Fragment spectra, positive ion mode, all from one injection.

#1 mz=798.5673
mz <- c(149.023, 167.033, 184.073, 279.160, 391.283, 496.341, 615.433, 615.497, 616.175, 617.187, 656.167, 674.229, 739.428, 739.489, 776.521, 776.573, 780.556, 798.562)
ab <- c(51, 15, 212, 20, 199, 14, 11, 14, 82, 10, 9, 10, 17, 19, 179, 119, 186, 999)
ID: [M+H]+ of PC 36:4;O, C44H80NO9P. Retention 5.3 min.
Fragment ions: 798.562 = C44H81NO9P+ (precursor) | 780.556 = C44H79NO8P+ (H2O lost) | 739.489 = C41H72O9P+ (C3H9N lost) | 615.497 = C39H67O5+ (C5H14NO4P lost) | 496.341 = C24H51NO7P+ | 391.283 = C24H39O4+ | 279.160 = C16H23O4+ | 184.073 = C5H15NO4P+ | 167.033 = C8H7O4+ | 149.023 = C8H5O3+

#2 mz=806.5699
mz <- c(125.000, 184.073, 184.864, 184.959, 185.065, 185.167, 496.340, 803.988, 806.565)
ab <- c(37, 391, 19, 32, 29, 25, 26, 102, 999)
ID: [M+H]+ of PC 38:6, C46H80NO8P (rule-based lipid annotation). Retention 6.1 min.
Fragment ions: 806.565 = C46H81NO8P+ (precursor) | 184.073 = C5H15NO4P+ | 125.000 = C2H6O4P+

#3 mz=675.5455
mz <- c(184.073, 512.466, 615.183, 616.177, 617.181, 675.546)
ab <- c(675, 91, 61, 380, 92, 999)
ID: Lipid: SM 32:1;O2 (C37H75N2O6P, [M+H]+). Retention 5.3 min.
Fragment ions: 675.546 = C37H76N2O6P+ (precursor) | 184.073 = C5H15NO4P+

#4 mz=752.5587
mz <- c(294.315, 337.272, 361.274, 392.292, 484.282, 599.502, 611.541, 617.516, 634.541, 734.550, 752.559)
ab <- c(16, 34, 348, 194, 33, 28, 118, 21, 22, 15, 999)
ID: [M+H]+ of PE O-38:5, C43H78NO7P. Retention 7.4 min.
Fragment ions: 752.559 = C43H79NO7P+ (precursor) | 734.550 = C43H77NO6P+ (H2O lost) | 611.541 = C41H71O3+ (C2H8NO4P lost) | 599.502 = C39H67O4+ (C4H12NO3P lost) | 484.282 = C25H43NO6P+ | 361.274 = C23H37O3+ | 337.272 = C21H37O3+ | 294.315 = C20H40N+

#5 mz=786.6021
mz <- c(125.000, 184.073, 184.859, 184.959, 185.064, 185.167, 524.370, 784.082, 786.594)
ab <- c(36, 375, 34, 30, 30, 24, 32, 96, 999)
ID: Fragments are those of a phosphatidylcholine. Mass fits PC 36:2, C44H84NO8P, as [M+H]+. Retention 7.0 min.
Fragment ions: 786.594 = C44H85NO8P+ (precursor) | 524.370 = C26H55NO7P+ | 184.073 = C5H15NO4P+ | 125.000 = C2H6O4P+

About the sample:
Species: Mus musculus
Run details: treatment: maternal control diet, no BPA; material: plasma; time: 10 months
Dataset: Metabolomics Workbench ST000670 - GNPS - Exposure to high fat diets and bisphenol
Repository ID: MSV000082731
